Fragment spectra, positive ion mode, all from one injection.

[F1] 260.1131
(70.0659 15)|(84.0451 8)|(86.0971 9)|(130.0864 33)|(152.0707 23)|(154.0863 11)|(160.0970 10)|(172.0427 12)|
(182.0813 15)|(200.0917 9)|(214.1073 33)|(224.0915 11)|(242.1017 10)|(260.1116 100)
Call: Unknown. Observed at 142 s.

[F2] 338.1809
(60.0454 22) "C2H6NO+"|(74.0610 30) "C3H8NO+"|(84.0451 23) "C4H6NO+"|(85.0292 18) "C4H5O2+"|(87.0448 41) "C4H7O2+"|(88.0763 21) "C4H10NO+"|(98.0606 32) "C5H8NO+"|(130.0865 100) "C6H12NO2+"|
(144.1020 24) "C7H14NO2+"|(146.0812 48) "C6H12NO3+"|(160.0969 45) "C7H14NO3+"|(306.1549 90) "C13H24NO7+ (loss of CH4O)"|(321.1082 28)|(321.1452 20)
Call: Composition C14H28NO8+; not identified further. Observed at 142 s.

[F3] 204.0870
(83.0499 14) "C5H7O+"|(84.0451 60) "C4H6NO+"|(86.0971 78) "C5H12N+"|(95.0861 13) "C7H11+"|(97.0289 13) "C5H5O2+"|(98.0606 21) "C5H8NO+"|(99.0446 13) "C5H7O2+"|(113.0601 54) "C6H9O2+ (loss of C2H5NO3)"|
(126.0552 100) "C6H8NO2+ (loss of C2H6O3)"|(138.0550 95) "C7H8NO2+ (loss of CH6O3)"|(141.0004 13)|(141.0910 34)|(144.0655 46) "C6H10NO3+ (loss of C2H4O2)"|(168.0656 18) "C8H10NO3+ (loss of 2 H2O)"
Call: Composition C8H14NO5+; not identified further. Observed at 143 s.

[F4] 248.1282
(72.0816 10) "C4H10N+"|(84.0450 7) "C4H6NO+"|(98.0604 4) "C5H8NO+"|(101.0603 3) "C5H9O2+"|(104.0711 2) "C4H10NO2+"|(116.0711 6) "C5H10NO2+"|(144.0654 4) "C6H10NO3+"|(174.1133 3)|
(176.0923 6)|(229.1183 3)|(230.1184 4) "C14H16NO2+ (loss of H2O)"|(231.1136 4)|(232.1332 2)|(248.1286 100) "C14H18NO3+ (precursor)"
Call: Composition C14H18NO3+; not identified further. Observed at 143 s.

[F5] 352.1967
(74.0609 100) "C3H8NO+"|(84.0451 24) "C4H6NO+"|(88.0763 44) "C4H10NO+"|(98.0606 41) "C5H8NO+"|(102.0555 25) "C4H8NO2+"|(112.0761 23) "C6H10NO+"|(118.0865 92) "C5H12NO2+"|(130.0864 33) "C6H12NO2+"|
(132.1020 26) "C6H14NO2+"|(142.0863 31) "C7H12NO2+"|(160.0968 91) "C7H14NO3+"|(174.1125 93) "C8H16NO3+"|(320.1701 29) "C14H26NO7+ (loss of CH4O)"|(335.1236 26)
Call: Ion C15H30NO8+, likely [M+H]+ of C15H29NO8; structure open. Class: Organooxygen compounds. Observed at 144 s.

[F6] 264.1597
(83.0498 3) "C5H7O+"|(84.0451 11) "C4H6NO+"|(126.0551 18) "C6H8NO2+"|(128.0706 3) "C6H10NO2+"|(144.0656 8) "C6H10NO3+"|(154.0498 3) "C7H8NO3+"|(204.1019 3) "C12H14NO2+ (loss of C3H8O)"|(218.1170 4)|
(219.1126 4)|(232.1176 5)|(246.1121 5)|(246.1488 3) "C15H20NO2+ (loss of H2O)"|(247.1076 12)|(264.1596 100) "C15H22NO3+ (precursor)"
Call: Composition C15H22NO3+; not identified further. Observed at 144 s.

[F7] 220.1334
(60.0453 6) "C2H6NO+"|(72.0816 5) "C4H10N+"|(74.0608 5) "C3H8NO+"|(83.0499 5) "C5H7O+"|(84.0450 9) "C4H6NO+"|(111.0444 11) "C6H7O2+"|(112.0760 14) "C6H10NO+"|(113.0600 12) "C6H9O2+"|
(118.0864 7) "C5H12NO2+"|(126.0551 9) "C6H8NO2+ (loss of C7H10)"|(128.0706 17) "C6H10NO2+ (loss of C7H8)"|(132.1020 7) "C6H14NO2+ (loss of C7H4)"|(170.0812 17)|(220.1327 100) "C13H18NO2+ (precursor)"
Call: Ion C13H18NO2+, likely [M+H]+ of C13H17NO2; structure open. Observed at 145 s.

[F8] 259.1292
(70.0659 47) "C4H8N+"|(84.0451 16) "C4H6NO+"|(86.0970 4)|(102.0554 5) "C4H8NO2+"|(110.0605 7) "C6H8NO+"|(130.0499 5) "C5H8NO3+"|(130.0864 100) "C6H12NO2+"|(138.0549 4) "C7H8NO2+"|
(152.0706 9) "C8H10NO2+"|(154.0863 4)|(182.0810 6) "C9H12NO3+ (loss of C2H7NO2)"|(199.1077 4)|(214.1073 12) "C10H16NO4+ (loss of CH3NO)"|(242.1017 22)
Call: Ion C11H19N2O5+, likely [M+H]+ of C11H18N2O5; structure open. Class: Carboxylic acids and derivatives. Observed at 145 s.

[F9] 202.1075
(75.0449 83) "C3H7O2+"|(83.0498 24) "C5H7O+"|(84.0451 100) "C4H6NO+"|(86.0971 73) "C5H12N+"|(97.0653 22) "C6H9O+"|(98.0606 17) "C5H8NO+"|(99.0446 48) "C5H7O2+"|(111.0444 26) "C6H7O2+ (loss of C3H9NO2)"|
(113.0600 34) "C6H9O2+ (loss of C3H7NO2)"|(125.0600 19) "C7H9O2+ (loss of C2H7NO2)"|(128.0707 17) "C6H10NO2+ (loss of C3H6O2)"|(141.0910 20) "C8H13O2+ (loss of CH3NO2)"|(142.0862 24) "C7H12NO2+ (loss of C2H4O2)"|(202.1075 50) "C9H16NO4+ (precursor)"
Call: Composition C9H16NO4+; not identified further. Observed at 146 s.

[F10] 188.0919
(60.0453 22) "C2H6NO+"|(69.0343 14) "C4H5O+"|(82.0659 13) "C5H8N+"|(83.0499 38) "C5H7O+"|(84.0451 86) "C4H6NO+"|(86.0607 17) "C4H8NO+"|(97.0290 13) "C5H5O2+ (loss of C3H9NO2)"|(110.0604 21) "C6H8NO+ (loss of C2H6O3)"|
(111.0444 68) "C6H7O2+ (loss of C2H7NO2)"|(126.0552 56) "C6H8NO2+ (loss of C2H6O2)"|(128.0707 100) "C6H10NO2+ (loss of C2H4O2)"|(129.0548 15) "C6H9O3+ (loss of C2H5NO)"|(170.0812 43) "C8H12NO3+ (loss of H2O)"|(188.0915 34) "C8H14NO4+ (precursor)"
Call: Composition C8H14NO4+; not identified further. Class: Organooxygen compounds. Observed at 149 s.

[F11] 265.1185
(84.0452 4) "C4H6NO+"|(126.0551 4) "C6H8NO2+"|(179.0813 7) "C9H11N2O2+ (loss of C4H6O2)"|(191.1174 4)|(203.1187 4) "C12H15N2O+ (loss of CH2O3)"|(204.1028 4) "C12H14NO2+ (loss of CH3NO2)"|(205.0979 6) "C11H13N2O2+ (loss of C2H4O2)"|(219.1130 11) "C12H15N2O2+ (loss of CH2O2)"|
(221.1281 4)|(229.0975 6) "C13H13N2O2+ (loss of 2 H2O)"|(247.1079 23) "C13H15N2O3+ (loss of H2O)"|(248.0903 13)|(248.1280 4)|(265.1194 100) "C13H17N2O4+ (precursor)"
Call: Composition C13H17N2O4+; not identified further. Observed at 149 s.

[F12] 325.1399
(69.0344 5) "C4H5O+"|(70.0659 7) "C4H8N+"|(84.0452 6) "C4H6NO+"|(85.0292 8) "C4H5O2+"|(124.0760 5) "C7H10NO+"|(136.0753 7) "C8H10NO+"|(279.0987 5) "C13H15N2O5+ (loss of C2H6O)"|(289.1190 7) "C15H17N2O4+ (loss of 2 H2O)"|
(292.1396 5)|(293.0594 6)|(307.0926 7)|(307.1294 26) "C15H19N2O5+ (loss of H2O)"|(308.1153 8)|(325.1406 100) "C15H21N2O6+ (precursor)"
Call: Ion C15H21N2O6+, likely [M+H]+ of C15H20N2O6; structure open. Observed at 149 s.

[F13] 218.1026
(83.0499 28) "C5H7O+"|(84.0451 61) "C4H6NO+"|(97.0654 29) "C6H9O+"|(98.0605 26) "C5H8NO+"|(101.0602 39) "C5H9O2+"|(111.0444 46) "C6H7O2+"|(126.0551 100) "C6H8NO2+ (loss of C3H8O3)"|(129.0548 31) "C6H9O3+ (loss of C3H7NO2)"|
(138.0550 80) "C7H8NO2+ (loss of C2H8O3)"|(140.0706 30) "C7H10NO2+ (loss of C2H6O3)"|(155.0703 54) "C8H11O3+ (loss of CH5NO2)"|(158.0812 40) "C7H12NO3+ (loss of C2H4O2)"|(173.0809 38) "C8H13O4+ (loss of CH3NO)"|(182.0812 28) "C9H12NO3+ (loss of 2 H2O)"
Call: Composition C9H16NO5+; not identified further. Observed at 150 s.

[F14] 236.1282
(84.0451 3) "C4H6NO+"|(115.0756 5) "C6H11O2+"|(120.0809 17) "C8H10N+"|(126.0552 4) "C6H8NO2+"|(138.0553 4) "C7H8NO2+ (loss of C6H10O)"|(146.0600 11) "C9H8NO+ (loss of C4H10O2)"|(164.0703 10) "C9H10NO2+ (loss of C4H8O)"|(176.1065 3)|
(190.0856 2)|(192.1017 3) "C11H14NO2+ (loss of C2H4O)"|(218.0815 2)|(218.1174 7) "C13H16NO2+ (loss of H2O)"|(219.1129 10)|(236.1277 100) "C13H18NO3+ (precursor)"
Call: Ion C13H18NO3+, likely [M+H]+ of C13H17NO3; structure open. Observed at 152 s.

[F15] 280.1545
(70.0659 3) "C4H8N+"|(72.0816 10) "C4H10N+"|(86.0971 2) "C5H12N+"|(136.0757 12) "C8H10NO+"|(149.0234 4) "C8H5O3+"|(219.1122 3)|(234.1486 3) "C14H20NO2+ (loss of CH2O2)"|(235.1079 3)|
(261.1237 3)|(262.1053 3)|(262.1447 3) "C15H20NO3+ (loss of H2O)"|(263.1028 6)|(263.1391 5)|(280.1550 100) "C15H22NO4+ (precursor)"
Call: Composition C15H22NO4+; not identified further. Observed at 152 s.

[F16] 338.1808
(74.0609 27) "C3H8NO+"|(84.0451 15) "C4H6NO+"|(85.0291 13) "C4H5O2+"|(87.0447 23) "C4H7O2+"|(88.0763 12) "C4H10NO+"|(98.0608 17) "C5H8NO+"|(110.0607 12) "C6H8NO+"|(128.0709 17) "C6H10NO2+"|
(130.0865 40) "C6H12NO2+"|(146.0811 100) "C6H12NO3+"|(160.0967 25) "C7H14NO3+"|(306.1545 67)|(321.1080 26)|(321.1454 17)
Call: Ion C14H28NO8+, likely [M+H]+ of C14H27NO8; structure open. Class: Organooxygen compounds. Observed at 153 s.

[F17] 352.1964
(74.0609 49) "C3H8NO+"|(84.0451 22) "C4H6NO+"|(85.0291 19) "C4H5O2+"|(88.0763 58) "C4H10NO+"|(98.0606 26) "C5H8NO+"|(102.0555 19) "C4H8NO2+"|(118.0866 38) "C5H12NO2+"|(132.1021 24) "C6H14NO2+"|
(142.0865 18) "C7H12NO2+"|(160.0968 100) "C7H14NO3+"|(174.1125 79) "C8H16NO3+"|(192.1230 18) "C8H18NO4+"|(320.1707 19) "C14H26NO7+ (loss of CH4O)"|(335.1236 29)
Call: Ion C15H30NO8+, likely [M+H]+ of C15H29NO8; structure open. Class: Organooxygen compounds. Observed at 155 s.

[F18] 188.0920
(60.0453 16) "C2H6NO+"|(83.0499 29) "C5H7O+"|(84.0451 58) "C4H6NO+"|(85.0292 16) "C4H5O2+"|(86.0608 20) "C4H8NO+"|(110.0605 16) "C6H8NO+ (loss of C2H6O3)"|(111.0445 47) "C6H7O2+ (loss of C2H7NO2)"|(114.0553 25) "C5H8NO2+ (loss of C3H6O2)"|
(126.0552 32) "C6H8NO2+ (loss of C2H6O2)"|(128.0708 100) "C6H10NO2+ (loss of C2H4O2)"|(146.0812 42) "C6H12NO3+ (loss of C2H2O)"|(156.0655 18) "C7H10NO3+ (loss of CH4O)"|(170.0812 31) "C8H12NO3+ (loss of H2O)"|(188.0915 28) "C8H14NO4+ (precursor)"
Call: Composition C8H14NO4+; not identified further. Class: Organooxygen compounds. Observed at 159 s.

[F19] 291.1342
(60.0452 4) "C2H6NO+"|(84.0451 4) "C4H6NO+"|(86.0973 5) "C5H12N+"|(102.0555 5) "C4H8NO2+"|(110.0603 5) "C6H8NO+"|(111.0446 4) "C6H7O2+"|(126.0552 5) "C6H8NO2+"|(138.0551 8) "C7H8NO2+"|
(173.1289 5)|(205.0967 4)|(245.1303 4)|(273.1238 14) "C15H17N2O3+ (loss of H2O)"|(274.1468 8)|(291.1353 100) "C15H19N2O4+ (precursor)"
Call: Composition C15H19N2O4+; not identified further. Observed at 162 s.

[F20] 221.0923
(113.0601 5) "C6H9O2+"|(119.0165 9)|(120.0577 10)|(130.0652 15) "C9H8N+ (loss of C2H5NO3)"|(132.0445 11) "C8H6NO+ (loss of C3H7NO2)"|(157.0760 9) "C10H9N2+ (loss of CH2O2 + H2O)"|(158.0601 36) "C10H8NO+ (loss of CH5NO2)"|(175.0867 100) "C10H11N2O+ (loss of CH2O2)"|
(176.0898 7)|(203.0817 14) "C11H11N2O2+ (loss of H2O)"|(203.1185 6)|(204.0655 5) "C11H10NO3+ (loss of NH3)"|(204.0869 5)|(221.0931 44) "C11H13N2O3+ (precursor)"
Call: Composition C11H13N2O3+; not identified further. Observed at 164 s.

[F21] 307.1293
(84.0450 6) "C4H6NO+"|(88.0767 5) "C4H10NO+"|(116.0714 5) "C5H10NO2+"|(126.0556 5) "C6H8NO2+"|(130.0868 6) "C6H12NO2+"|(138.0557 5) "C7H8NO2+"|(245.1284 5) "C14H17N2O2+ (loss of CH2O3)"|(258.1136 5)|
(261.1241 9) "C14H17N2O3+ (loss of CH2O2)"|(271.1080 5) "C15H15N2O3+ (loss of 2 H2O)"|(276.1446 4)|(289.1195 24) "C15H17N2O4+ (loss of H2O)"|(289.1558 5)|(307.1310 100) "C15H19N2O5+ (precursor)"
Call: Best ion formula, uncertain: C15H19N2O5+. Observed at 165 s.

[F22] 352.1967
(70.0661 9) "C4H8N+"|(74.0608 10) "C3H8NO+"|(83.0499 7) "C5H7O+"|(84.0451 7) "C4H6NO+"|(85.0292 9) "C4H5O2+"|(88.0764 21) "C4H10NO+"|(98.0608 10) "C5H8NO+"|(100.0763 7) "C5H10NO+"|
(124.0758 8) "C7H10NO+"|(142.0862 9) "C7H12NO2+"|(160.0969 100) "C7H14NO3+"|(174.1126 33) "C8H16NO3+"|(320.1702 24) "C14H26NO7+ (loss of CH4O)"|(335.1245 16)
Call: Ion C15H30NO8+, likely [M+H]+ of C15H29NO8; structure open. Class: Organooxygen compounds. Observed at 166 s.

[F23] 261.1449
(72.0816 9)|(84.0451 36) "C4H6NO+"|(86.0972 100) "C5H12N+"|(95.0860 7)|(102.0554 11) "C4H8NO2+"|(111.0445 9)|(118.0865 6)|(122.0966 6)|
(130.0501 14) "C5H8NO3+"|(132.1021 52) "C6H14NO2+"|(182.1175 4)|(198.1124 17) "C10H16NO3+ (loss of CH5NO2)"|(242.1381 5)|(244.1164 11)
Call: [M+H]+ of C11H20N2O5. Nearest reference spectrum gamma-Glutamylleucine, CC(C)CC(N=C(O)CCC(N)C(=O)O)C(=O)O; the fit is partial, so an isomer is as likely. (Carboxylic acids and derivatives). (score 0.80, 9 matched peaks). Observed at 168 s.

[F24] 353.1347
(84.0453 17) "C4H6NO+"|(85.0291 14) "C4H5O2+"|(88.0764 14) "C4H10NO+"|(98.0607 13) "C5H8NO+"|(124.0759 15) "C7H10NO+"|(160.0970 69) "C7H14NO3+"|(161.1000 16)|(174.1134 21) "C8H16NO3+"|
(289.1173 14) "C12H19NO7+•"|(320.1705 15)|(335.1244 46) "C16H19N2O6+ (loss of H2O)"|(335.1609 14)|(336.1064 20)|(353.1349 100) "C16H21N2O7+ (precursor)"
Call: Composition C16H21N2O7+; not identified further. Observed at 168 s.

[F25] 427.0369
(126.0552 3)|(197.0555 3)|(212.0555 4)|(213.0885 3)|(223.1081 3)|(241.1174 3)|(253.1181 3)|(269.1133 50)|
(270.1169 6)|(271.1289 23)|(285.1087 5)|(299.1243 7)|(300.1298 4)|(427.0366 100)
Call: Not annotated. Observed at 169 s.

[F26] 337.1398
(70.0659 5) "C4H8N+"|(84.0451 8) "C4H6NO+"|(85.0292 5) "C4H5O2+"|(98.0607 5) "C5H8NO+"|(124.0759 5) "C7H10NO+"|(259.1072 5)|(275.1393 11) "C15H19N2O3+ (loss of CH2O3)"|(291.1338 10) "C15H19N2O4+ (loss of CH2O2)"|
(301.1174 11)|(305.1141 5) "C15H17N2O5+ (loss of CH4O)"|(319.0923 5)|(319.1293 27) "C16H19N2O5+ (loss of H2O)"|(320.1109 10)|(337.1400 100) "C16H21N2O6+ (precursor)"
Call: Composition C16H21N2O6+; not identified further. Observed at 172 s.

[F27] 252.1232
(88.0400 15) "C3H6NO2+"|(146.0601 43) "C9H8NO+"|(147.0636 12)|(166.0859 9) "C9H12NO2+ (loss of C4H6O2)"|(181.0975 9)|(192.1017 40) "C11H14NO2+ (loss of C2H4O2)"|(206.1171 10)|(207.1132 10)|
(220.0971 9) "C12H14NO3+ (loss of CH4O)"|(233.1278 13)|(234.0769 8)|(234.1123 83) "C13H16NO3+ (loss of H2O)"|(235.1095 23)|(252.1236 100) "C13H18NO4+ (precursor)"
Call: Ion C13H18NO4+, likely [M+H]+ of C13H17NO4; structure open. Class: Carboxylic acids and derivatives. Observed at 175 s.

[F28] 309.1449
(110.0604 5) "C6H8NO+"|(123.0806 5)|(124.0762 4) "C7H10NO+"|(136.0755 5) "C8H10NO+"|(146.0814 4) "C6H12NO3+"|(249.1243 4) "C13H17N2O3+ (loss of C2H4O2)"|(263.1030 5) "C13H15N2O4+ (loss of C2H6O)"|(263.1384 6)|
(273.1235 4) "C15H17N2O3+ (loss of 2 H2O)"|(291.0979 16)|(291.1346 24) "C15H19N2O4+ (loss of H2O)"|(292.0819 5)|(292.1197 10) "C15H18NO5+ (loss of NH3)"|(309.1458 100) "C15H21N2O5+ (precursor)"
Call: Composition C15H21N2O5+; not identified further. Observed at 176 s.

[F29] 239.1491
(89.0604 100) "C4H9O2+"|(90.0637 3)|(107.0707 3)|(133.0861 34)|(151.0966 3)|(176.1072 2)|(177.1127 3)|(195.1235 2)|
(204.1020 3)|(222.1121 4)|(222.1479 2)
Call: Composition C10H23O6+; not identified further. Class: Organooxygen compounds. Possibly formed in the source. Observed at 177 s.

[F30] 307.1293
(84.0451 5) "C4H6NO+"|(84.0815 6) "C5H10N+"|(96.0813 12) "C6H10N+"|(245.1286 9) "C14H17N2O2+ (loss of CH2O3)"|(247.1099 5)|(261.1240 7) "C14H17N2O3+ (loss of CH2O2)"|(263.1403 7) "C14H19N2O3+ (loss of CO2)"|(274.1454 8)|
(275.1046 5) "C14H15N2O4+ (loss of CH4O)"|(289.1194 25) "C15H17N2O4+ (loss of H2O)"|(289.1556 8)|(290.1053 7)|(290.1443 5)|(307.1312 100) "C15H19N2O5+ (precursor)"
Call: Composition C15H19N2O5+; not identified further. Observed at 177 s.

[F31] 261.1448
(72.0816 10)|(84.0451 43) "C4H6NO+"|(86.0971 100) "C5H12N+"|(87.1001 3)|(95.0861 5)|(102.0554 4) "C4H8NO2+"|(130.0500 16) "C5H8NO3+"|(132.1021 67) "C6H14NO2+"|
(133.1059 3)|(142.0501 4) "C6H8NO3+"|(170.1176 3) "C9H16NO2+ (loss of C2H5NO3)"|(198.1124 16) "C10H16NO3+ (loss of CH5NO2)"|(243.1108 4)|(244.1171 15)
Call: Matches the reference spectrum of gamma-Glutamylleucine. Formula C11H20N2O5, ion [M+H]+, structure CC(C)CC(N=C(O)CCC(N)C(=O)O)C(=O)O. Regioisomers cannot be ruled out by MS2. Compound class: Organic acids and derivatives / Carboxylic acids and derivatives. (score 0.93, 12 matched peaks). Observed at 179 s.

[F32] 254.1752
(124.1123 4) "C8H14N+"|(136.0760 3) "C8H10NO+"|(159.0682 3)|(168.1384 5) "C10H18NO+ (loss of C4H6O2)"|(176.0943 4)|(192.1012 2)|(208.0975 3)|(209.1284 2)|
(236.0918 3)|(236.1283 4)|(236.1645 9) "C14H22NO2+ (loss of H2O)"|(237.1243 3)|(238.0529 3)|(254.1750 100) "C14H24NO3+ (precursor)"
Call: Composition C14H24NO3+; not identified further. Observed at 180 s.

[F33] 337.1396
(70.0660 5) "C4H8N+"|(84.0452 5) "C4H6NO+"|(120.0813 8) "C8H10N+"|(136.0760 6) "C8H10NO+"|(275.1389 5) "C15H19N2O3+ (loss of CH2O3)"|(277.1193 5) "C14H17N2O4+ (loss of C2H4O2)"|(291.1338 6) "C15H19N2O4+ (loss of CH2O2)"|(301.1180 8)|
(305.1144 7) "C15H17N2O5+ (loss of CH4O)"|(319.0921 7)|(319.1288 28) "C16H19N2O5+ (loss of H2O)"|(319.1659 4)|(320.1119 11)|(337.1399 100) "C16H21N2O6+ (precursor)"
Call: Composition C16H21N2O6+; not identified further. Observed at 183 s.

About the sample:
Source given for the study: environmental samples
Sample metadata: method: laboratory 12; material: algae extract 15% in marine DOM; extract: PPL solid-phase extraction
Data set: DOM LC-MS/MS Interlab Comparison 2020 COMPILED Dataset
